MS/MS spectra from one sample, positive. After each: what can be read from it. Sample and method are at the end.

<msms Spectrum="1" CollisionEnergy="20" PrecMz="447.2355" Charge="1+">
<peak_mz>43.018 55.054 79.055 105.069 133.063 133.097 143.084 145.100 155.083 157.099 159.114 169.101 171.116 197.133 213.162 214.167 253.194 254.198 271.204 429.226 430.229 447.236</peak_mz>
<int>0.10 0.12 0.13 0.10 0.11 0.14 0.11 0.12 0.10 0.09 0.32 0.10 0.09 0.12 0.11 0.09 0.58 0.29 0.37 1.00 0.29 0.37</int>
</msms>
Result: The ion is C25H35O7+. RT = 562 s.
Peak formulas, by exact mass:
- 447.236: C25H35O7+ precursor
- 429.226: C25H33O6+
- 271.204: C19H27O+
- 253.194: C19H25+
- 197.133: C15H17+
- 171.116: C13H15+
- 169.101: C13H13+
- 145.100: C11H13+
- 143.084: C11H11+
- 105.069: C8H9+
- 79.055: C6H7+
- 55.054: C4H7+
- 43.018: C2H3O+

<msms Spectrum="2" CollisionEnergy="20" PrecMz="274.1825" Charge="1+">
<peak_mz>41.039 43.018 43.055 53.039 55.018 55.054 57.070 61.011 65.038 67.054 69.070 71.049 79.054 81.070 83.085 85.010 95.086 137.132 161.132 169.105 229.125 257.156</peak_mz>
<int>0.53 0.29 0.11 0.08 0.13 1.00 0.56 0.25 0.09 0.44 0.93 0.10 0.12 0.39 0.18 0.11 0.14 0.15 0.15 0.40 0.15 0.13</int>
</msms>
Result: The ion is C14H28NO2S+. RT = 564 s.
Peak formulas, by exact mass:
- 257.156: C14H25O2S+
- 229.125: C12H21O2S+
- 169.105: C10H17S+
- 161.132: C12H17+
- 137.132: C10H17+
- 85.010: C4H5S+
- 83.085: C6H11+
- 81.070: C6H9+
- 79.054: C6H7+
- 71.049: C4H7O+
- 69.070: C5H9+
- 67.054: C5H7+
- 65.038: C5H5+
- 61.011: C2H5S+
- 57.070: C4H9+
- 55.054: C4H7+
- 55.018: C3H3O+
- 53.039: C4H5+
- 43.055: C3H7+
- 43.018: C2H3O+
- 41.039: C3H5+

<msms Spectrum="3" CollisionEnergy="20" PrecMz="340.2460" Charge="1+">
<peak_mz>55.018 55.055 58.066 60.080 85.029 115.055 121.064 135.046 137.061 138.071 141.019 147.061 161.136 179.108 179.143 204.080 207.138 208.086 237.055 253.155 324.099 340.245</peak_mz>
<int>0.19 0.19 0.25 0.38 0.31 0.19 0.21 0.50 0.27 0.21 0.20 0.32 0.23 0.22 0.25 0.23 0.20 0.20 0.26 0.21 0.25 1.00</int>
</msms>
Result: [M+H]+ of CAR 12:2, C19H33NO4 (rule-based lipid annotation). Double-bond position and branching are not determined. RT = 567 s.
Peak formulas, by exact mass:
- 340.245: C19H34NO4+ precursor
- 207.138: C13H19O2+
- 121.064: C8H9O+
- 60.080: C3H10N+
- 58.066: C3H8N+
- 55.055: C4H7+
- 55.018: C3H3O+

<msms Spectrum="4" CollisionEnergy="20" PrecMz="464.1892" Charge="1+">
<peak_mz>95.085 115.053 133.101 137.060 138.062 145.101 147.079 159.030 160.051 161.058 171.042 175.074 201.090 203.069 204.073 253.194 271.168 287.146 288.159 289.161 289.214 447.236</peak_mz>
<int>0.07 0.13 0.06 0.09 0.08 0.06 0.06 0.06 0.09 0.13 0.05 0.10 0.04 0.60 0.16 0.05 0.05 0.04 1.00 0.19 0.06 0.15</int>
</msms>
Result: Ion C23H30NO9+, likely [M+H]+ of C23H29NO9; structure open. RT = 570 s.
Peak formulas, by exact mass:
- 288.159: C17H22NO3+
- 271.168: C18H23O2+
- 253.194: C19H25+
- 203.069: C12H11O3+
- 201.090: C13H13O2+
- 175.074: C11H11O2+
- 171.042: C11H7O2+
- 147.079: C10H11O+
- 145.101: C11H13+
- 133.101: C10H13+
- 115.053: C9H7+
- 95.085: C7H11+
Chance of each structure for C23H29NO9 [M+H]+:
- 0.19 COc1cc(C=CC=CC(=O)N2CCCCC2)ccc1OC1OC(C(=O)O)C(O)C(O)C1O (in silico)
- 0.81 none of these

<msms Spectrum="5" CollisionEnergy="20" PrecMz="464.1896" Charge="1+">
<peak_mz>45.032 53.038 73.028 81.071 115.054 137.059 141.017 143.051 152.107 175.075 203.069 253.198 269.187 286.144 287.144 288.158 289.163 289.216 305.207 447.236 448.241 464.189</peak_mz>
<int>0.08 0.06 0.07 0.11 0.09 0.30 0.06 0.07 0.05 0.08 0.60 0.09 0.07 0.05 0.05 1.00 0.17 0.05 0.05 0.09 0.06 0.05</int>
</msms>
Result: Ion C23H30NO9+, likely [M+H]+ of C23H29NO9; structure open. RT = 571 s.
Peak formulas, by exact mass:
- 464.189: C23H30NO9+ precursor
- 288.158: C17H22NO3+
- 203.069: C12H11O3+
- 175.075: C11H11O2+
- 152.107: C9H14NO+
- 141.017: C6H5O4+
- 137.059: C8H9O2+
- 115.054: C9H7+
- 73.028: C3H5O2+
- 53.038: C4H5+
Chance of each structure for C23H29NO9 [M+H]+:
- 0.19 COc1cc(C=CC=CC(=O)N2CCCCC2)ccc1OC1OC(C(=O)O)C(O)C(O)C1O (in silico)
- 0.81 none of these

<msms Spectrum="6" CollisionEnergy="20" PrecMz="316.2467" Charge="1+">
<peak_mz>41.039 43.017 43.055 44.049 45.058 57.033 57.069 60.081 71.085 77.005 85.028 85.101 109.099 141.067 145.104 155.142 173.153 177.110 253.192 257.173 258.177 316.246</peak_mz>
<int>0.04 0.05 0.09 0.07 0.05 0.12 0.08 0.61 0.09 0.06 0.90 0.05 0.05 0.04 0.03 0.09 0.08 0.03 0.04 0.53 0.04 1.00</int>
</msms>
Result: Fragments are those of a acylcarnitine. Mass fits CAR 10:0, C17H33NO4, as [M+H]+. The spectrum gives chain length, not branching or attachment site. RT = 571 s.
Peak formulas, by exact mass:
- 316.246: C17H34NO4+ precursor
- 257.173: C14H25O4+
- 173.153: C10H21O2+
- 155.142: C10H19O+
- 85.101: C6H13+
- 85.028: C4H5O2+
- 71.085: C5H11+
- 60.081: C3H10N+
- 57.069: C4H9+
- 57.033: C3H5O+
- 44.049: C2H6N+
- 43.055: C3H7+
- 41.039: C3H5+

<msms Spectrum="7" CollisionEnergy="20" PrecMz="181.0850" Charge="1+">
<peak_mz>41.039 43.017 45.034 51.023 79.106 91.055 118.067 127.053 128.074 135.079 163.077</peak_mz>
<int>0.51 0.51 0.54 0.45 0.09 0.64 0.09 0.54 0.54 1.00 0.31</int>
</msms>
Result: The ion is C10H13O3+. RT = 571 s.
Peak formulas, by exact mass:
- 135.079: C9H11O+
- 127.053: C10H7+
- 51.023: C4H3+
- 45.034: C2H5O+
- 43.017: C2H3O+
- 41.039: C3H5+

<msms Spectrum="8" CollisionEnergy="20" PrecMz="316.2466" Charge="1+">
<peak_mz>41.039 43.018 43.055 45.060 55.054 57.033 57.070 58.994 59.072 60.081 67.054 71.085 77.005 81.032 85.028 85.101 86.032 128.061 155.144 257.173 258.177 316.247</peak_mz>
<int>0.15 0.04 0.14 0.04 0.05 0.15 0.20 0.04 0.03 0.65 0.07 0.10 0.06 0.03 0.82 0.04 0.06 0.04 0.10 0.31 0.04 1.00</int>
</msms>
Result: Fragments are those of a acylcarnitine. Mass fits CAR 10:0, C17H33NO4, as [M+H]+. RT = 572 s.
Peak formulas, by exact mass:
- 316.247: C17H34NO4+ precursor
- 257.173: C14H25O4+
- 85.101: C6H13+
- 85.028: C4H5O2+
- 81.032: C5H5O+
- 71.085: C5H11+
- 67.054: C5H7+
- 60.081: C3H10N+
- 57.070: C4H9+
- 57.033: C3H5O+
- 55.054: C4H7+
- 43.055: C3H7+
- 43.018: C2H3O+
- 41.039: C3H5+

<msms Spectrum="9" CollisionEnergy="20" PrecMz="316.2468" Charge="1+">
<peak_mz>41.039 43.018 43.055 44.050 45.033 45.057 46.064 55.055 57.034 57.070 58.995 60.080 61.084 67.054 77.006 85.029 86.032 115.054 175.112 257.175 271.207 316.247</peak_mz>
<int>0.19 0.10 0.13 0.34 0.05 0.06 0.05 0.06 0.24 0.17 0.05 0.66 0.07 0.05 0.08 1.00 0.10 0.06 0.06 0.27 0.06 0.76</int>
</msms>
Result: Lipid: CAR 10:0 (C17H33NO4, [M+H]+). Branching and the place of the chain on the backbone are not determined. RT = 572 s.
Peak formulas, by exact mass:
- 316.247: C17H34NO4+ precursor
- 115.054: C9H7+
- 85.029: C4H5O2+
- 67.054: C5H7+
- 60.080: C3H10N+
- 57.070: C4H9+
- 57.034: C3H5O+
- 55.055: C4H7+
- 46.064: C2H8N+
- 45.033: C2H5O+
- 44.050: C2H6N+
- 43.055: C3H7+
- 43.018: C2H3O+
- 41.039: C3H5+

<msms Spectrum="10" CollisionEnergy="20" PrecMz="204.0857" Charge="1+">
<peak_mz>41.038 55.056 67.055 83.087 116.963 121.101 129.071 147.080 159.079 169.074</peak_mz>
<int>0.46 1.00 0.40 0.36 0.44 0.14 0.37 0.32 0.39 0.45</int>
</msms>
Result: Not annotated. RT = 574 s

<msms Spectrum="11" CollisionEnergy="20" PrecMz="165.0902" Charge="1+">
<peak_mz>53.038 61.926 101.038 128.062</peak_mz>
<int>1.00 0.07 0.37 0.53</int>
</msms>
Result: The ion is C10H13O2+. RT = 574 s.
Peak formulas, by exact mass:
- 128.062: C10H8+•
- 101.038: C8H5+
- 53.038: C4H5+

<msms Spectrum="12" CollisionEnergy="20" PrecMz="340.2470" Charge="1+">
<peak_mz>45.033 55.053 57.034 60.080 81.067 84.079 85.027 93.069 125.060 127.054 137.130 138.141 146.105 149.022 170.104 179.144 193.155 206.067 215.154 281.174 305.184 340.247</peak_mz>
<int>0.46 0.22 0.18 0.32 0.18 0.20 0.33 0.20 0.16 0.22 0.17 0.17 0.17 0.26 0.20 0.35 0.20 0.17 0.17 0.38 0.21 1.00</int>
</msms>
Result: [M+H]+ of CAR 12:2, C19H33NO4 (rule-based lipid annotation). Double-bond position and branching are not determined. RT = 576 s.
Peak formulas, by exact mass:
- 340.247: C19H34NO4+ precursor
- 281.174: C16H25O4+
- 127.054: C10H7+
- 93.069: C7H9+
- 60.080: C3H10N+
- 57.034: C3H5O+
- 55.053: C4H7+
- 45.033: C2H5O+

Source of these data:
Source: Homo sapiens
Instrument: Bruker TIMS tof MS
Material: urine
Extract: FASP residue (concentrate)
Run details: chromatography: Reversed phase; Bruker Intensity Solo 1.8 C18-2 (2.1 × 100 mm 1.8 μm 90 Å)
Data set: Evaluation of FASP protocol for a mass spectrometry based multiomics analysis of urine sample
